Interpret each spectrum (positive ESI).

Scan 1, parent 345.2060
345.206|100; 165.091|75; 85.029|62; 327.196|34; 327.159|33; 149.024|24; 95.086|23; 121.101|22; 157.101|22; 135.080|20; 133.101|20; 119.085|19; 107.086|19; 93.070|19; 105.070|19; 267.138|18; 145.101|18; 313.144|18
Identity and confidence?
Ion formula C21H29O4+; adduct and structure open. Estimated probability 1.00. Eluted at 8.8 min.
Fragment ions: 85.029 C4H5O2+; 93.070 C7H9+; 95.086 C7H11+; 105.070 C8H9+; 107.086 C8H11+; 119.085 C9H11+; 121.101 C9H13+; 133.101 C10H13+; 135.080 C9H11O+; 145.101 C11H13+; 149.024 C8H5O3+; 157.101 C12H13+; 165.091 C10H13O2+; 267.138 C18H19O2+ loss of C3H10O2; 327.196 C21H27O3+ loss of H2O; 345.206 C21H29O4+ precursor

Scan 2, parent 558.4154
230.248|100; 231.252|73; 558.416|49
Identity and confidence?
Ion formula C34H56NO5+; adduct and structure open. Estimated probability 0.91. Eluted at 8.8 min.
Fragment ions: 230.248 C14H32NO+; 558.416 C34H56NO5+ precursor

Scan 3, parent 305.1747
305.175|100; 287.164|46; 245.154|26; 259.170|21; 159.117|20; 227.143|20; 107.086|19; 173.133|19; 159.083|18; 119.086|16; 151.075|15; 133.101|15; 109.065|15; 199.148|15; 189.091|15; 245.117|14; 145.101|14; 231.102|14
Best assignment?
Ion formula C18H25O4+; adduct and structure open. Estimated probability 1.00. Eluted at 8.8 min.
Fragment ions: 107.086 C8H11+; 109.065 C7H9O+; 119.086 C9H11+; 133.101 C10H13+; 145.101 C11H13+; 151.075 C9H11O2+; 159.117 C12H15+; 173.133 C13H17+; 189.091 C12H13O2+; 199.148 C15H19+; 227.143 C16H19O+ loss of C2H6O3; 231.102 C14H15O3+ loss of C4H10O; 245.117 C15H17O3+ loss of C3H8O; 245.154 C16H21O2+ loss of C2H4O2; 259.170 C17H23O2+ loss of CH2O2; 287.164 C18H23O3+ loss of H2O; 305.175 C18H25O4+ precursor

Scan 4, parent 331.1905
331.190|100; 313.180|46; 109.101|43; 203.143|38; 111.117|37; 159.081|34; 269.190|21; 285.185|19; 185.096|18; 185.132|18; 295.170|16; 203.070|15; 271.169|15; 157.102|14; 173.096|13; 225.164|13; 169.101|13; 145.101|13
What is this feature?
Ion formula C20H27O4+; adduct and structure open. Estimated probability 1.00. Eluted at 8.8 min.
Fragment ions: 109.101 C8H13+; 111.117 C8H15+; 145.101 C11H13+; 157.102 C12H13+; 159.081 C11H11O+; 169.101 C13H13+; 173.096 C12H13O+; 185.096 C13H13O+; 185.132 C14H17+; 203.070 C12H11O3+; 203.143 C14H19O+; 225.164 C17H21+; 269.190 C19H25O+ loss of CH2O3; 271.169 C18H23O2+ loss of C2H4O2; 285.185 C19H25O2+ loss of CH2O2; 295.170 C20H23O2+ loss of 2 H2O; 313.180 C20H25O3+ loss of H2O; 331.190 C20H27O4+ precursor

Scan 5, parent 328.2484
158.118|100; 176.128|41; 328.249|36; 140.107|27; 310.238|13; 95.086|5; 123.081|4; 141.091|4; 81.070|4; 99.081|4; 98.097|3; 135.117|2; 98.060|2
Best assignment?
C18H33NO4, [M+H]+: CC(C)CC1NC(=O)CCCCCCCC(C)OC(=O)CC1O or an isomer (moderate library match). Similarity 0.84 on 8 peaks. Eluted at 8.8 min.
Fragment ions: 123.081 C8H11O+; 135.117 C10H15+; 140.107 C8H14NO+; 158.118 C8H16NO2+; 176.128 C8H18NO3+; 310.238 C18H32NO3+ loss of H2O; 328.249 C18H34NO4+ precursor

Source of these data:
Source given for the study: Ocean Environmental Samples
Mass spectrometer: Q Exactive
Method: Q Exactive LC-MS
Project: 220420 PlumesBlooms EnvMetabOrbi
